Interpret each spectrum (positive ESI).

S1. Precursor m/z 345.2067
strong (>30%): 121.065 [C8H9O+] 345.205 [C21H29O4+ precursor]
medium (5-30%): 79.055 [C6H7+] 81.070 [C6H9+] 83.086 [C6H11+] 93.070 [C7H9+] 95.050 [C6H7O+] 95.086 [C7H11+] 105.070 [C8H9+] 131.086 [C10H11+]
Annotation: Formula only (level 4): ion C21H29O4+; adduct uncertain. Retention 156 s.

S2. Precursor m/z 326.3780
strong (>30%): 326.377 [C22H48N+ precursor]
medium (5-30%): 57.071 [C4H9+] 186.222 [C12H28N+ loss of C10H20]
weak (<5%): 58.066 [C3H8N+] 62.061 71.086 [C5H11+] 88.022 95.086 116.053 187.225
Annotation: Composition C22H48N+; not identified further. Retention 189 s.

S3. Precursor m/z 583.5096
strong (>30%): 57.071 [C4H9+] 67.055 [C5H7+] 69.034 [C4H5O+] 69.070 [C5H9+] 79.055 [C6H7+] 81.070 [C6H9+] 91.055 [C7H7+] 93.070 [C7H9+] 95.086 [C7H11+] 279.268 [C19H35O+]
Annotation: Formula only (level 4): ion C39H67O3+; adduct uncertain. Retention 237 s.

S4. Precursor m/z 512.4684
strong (>30%): 85.029 [C4H5O2+] 512.466 [C31H62NO4+ precursor]
medium (5-30%): 60.081 [C3H10N+]
weak (<5%): 57.070 [C4H9+]
Annotation: Composition C31H62NO4+; not identified further. Class: Fatty Acyls. Retention 227 s.

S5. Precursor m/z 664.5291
strong (>30%): 184.073 [C5H15NO4P+]
medium (5-30%): 60.081 [C3H10N+] 86.097 [C5H12N+] 125.000 [C2H6O4P+] 185.077 542.490
Annotation: [M+H]+ of PC O-28:0, C36H74NO7P. Retention 227 s.

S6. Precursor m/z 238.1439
strong (>30%): 57.071 [C4H9+ loss of C9H11NO3] 67.055 [C5H7+ loss of C8H13NO3] 71.086 [C5H11+ loss of C8H9NO3] 81.070 [C6H9+ loss of C7H11NO3] 95.086 [C7H11+ loss of C6H9NO3] 178.123 [C11H16NO+ loss of C2H4O2] 238.143 [C13H20NO3+ precursor]
medium (5-30%): 83.086 [C6H11+ loss of C7H9NO3] 85.102 [C6H13+ loss of C7H7NO3] 109.101 [C8H13+ loss of C5H7NO3]
Annotation: Composition C13H20NO3+; not identified further. Retention 165 s.

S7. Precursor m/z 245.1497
strong (>30%): 70.066 [C4H8N+ loss of C7H13NO4] 84.081 [C5H10N+ loss of C6H11NO4] 112.051 245.149 [C11H21N2O4+ precursor]
medium (5-30%): 60.081 [C3H10N+ loss of C8H11NO4] 72.081 [C4H10N+ loss of C7H11NO4] 84.045 [C4H6NO+ loss of C7H15NO3] 86.097 [C5H12N+ loss of C6H9NO4] 100.076 [C5H10NO+ loss of C6H11NO3] 104.107 [C5H14NO+ loss of C6H7NO3]
Annotation: Composition C11H21N2O4+; not identified further. Retention 23 s.

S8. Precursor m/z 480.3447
strong (>30%): 86.097 [C5H12N+] 104.107 [C5H14NO+] 125.000 [C2H6O4P+] 184.073 [C5H15NO4P+] 339.289 [C21H39O3+ loss of C3H12NO3P] 480.345 [C24H51NO6P+ precursor]
medium (5-30%): 60.081 62.061 69.071 340.292
Annotation: Tentative: LPC O-16:1 (C24H50NO6P, [M+H]+). Retention 178 s.

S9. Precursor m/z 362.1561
strong (>30%): 70.066 [C4H8N+] 84.045 [C4H6NO+] 84.081 [C5H10N+] 86.097 [C5H12N+] 88.040 [C3H6NO2+]
medium (5-30%): 70.029 [C3H4NO+] 72.081 [C4H10N+] 81.070 [C6H9+] 129.102 [C6H13N2O+] 136.062
Annotation: Likely formula C14H23N3O8 ([M+H]+, ion C14H24N3O8+). Retention 62 s.
Chance of each structure for C14H23N3O8 [M+H]+: Asp-Asp-Ile, CCC(C)C(NC(=O)C(CC(=O)O)NC(=O)C(N)CC(=O)O)C(=O)O, p=0.08; Asp-Asp-Leu, CC(C)CC(NC(=O)C(CC(=O)O)NC(=O)C(N)CC(=O)O)C(=O)O, p=0.06; something else, p=0.86

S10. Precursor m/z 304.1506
strong (>30%): 70.066 [C4H8N+] 84.081 [C5H10N+]
medium (5-30%): 72.081 [C4H10N+] 84.045 [C4H6NO+] 93.070 [C7H9+] 129.102 [C6H13N2O+ loss of C6H9NO5] 130.086 [C6H12NO2+ loss of C6H10N2O4] 147.113 [C6H15N2O2+ loss of C6H7NO4] 185.960 304.152 [C12H22N3O6+ precursor]
Annotation: Ion formula probably C12H22N3O6+. Retention 24 s.

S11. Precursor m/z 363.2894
strong (>30%): 123.081 [C8H11O+] 179.143 [C12H19O+ loss of C11H20O2] 363.289 [C23H39O3+ precursor]
medium (5-30%): 67.055 [C5H7+] 69.070 [C5H9+] 81.070 [C6H9+] 88.022 93.070 [C7H9+] 95.086 [C7H11+] 116.053
Annotation: Likely formula C23H38O3 ([M+H]+, ion C23H39O3+). Retention 200 s.
Chance of each structure for C23H38O3 [M+H]+: methyl 11-(3,4-dimethyl-5-pentylfuran-2-yl)undec-10-enoate, CCCCCc1oc(C=CCCCCCCCCC(=O)OC)c(C)c1C, p=0.29; something else, p=0.71

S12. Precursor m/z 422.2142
strong (>30%): 60.045 [C2H6NO+] 70.066 [C4H8N+] 84.045 [C4H6NO+] 84.081 [C5H10N+] 126.055 [C6H8NO2+] 138.055 [C7H8NO2+] 144.065 [C6H10NO3+] 186.076 [C8H12NO4+] 204.087 [C8H14NO5+] 219.133
Annotation: Likely formula C17H31N3O9 ([M+H]+, ion C17H32N3O9+). Retention 50 s.
Chance of each structure for C17H31N3O9 [M+H]+: CC(=O)NC1C(OCC(N)C(=O)NC(CC(C)C)C(=O)O)OC(CO)C(O)C1O (in silico), p=0.07; CCC(C)C(NC(=O)C(N)COC1OC(CO)C(O)C(O)C1NC(C)=O)C(=O)O (in silico), p=0.07; something else, p=0.86

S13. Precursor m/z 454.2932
strong (>30%): 85.029 [C4H5O2+]
medium (5-30%): 57.071 [C4H9+] 60.081 [C3H10N+] 62.061 [C2H8NO+] 71.086 [C5H11+] 98.985 [H4O4P+] 313.273
weak (<5%): 57.034 [C3H5O+]
Annotation: [M+H]+ of LPE 16:0, C21H44NO7P. Retention 193 s.

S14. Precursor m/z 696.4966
strong (>30%): 67.055 [C5H7+] 79.055 [C6H7+] 81.070 [C6H9+] 91.055 [C7H7+] 93.070 [C7H9+] 264.268 336.229 [C16H35NO4P+] 361.273 [C23H37O3+]
medium (5-30%): 95.086 [C7H11+] 105.070 [C8H9+]
Annotation: Composition C39H71NO7P+; not identified further. Retention 222 s.

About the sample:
Source: Mus musculus
Mass spectrometer: Q Exactive Plus
Material: large intestine tissue
Health: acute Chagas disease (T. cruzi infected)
Intestine segment position: C
Time: 10 days of treatment
Treatment: benznidazole
Dataset: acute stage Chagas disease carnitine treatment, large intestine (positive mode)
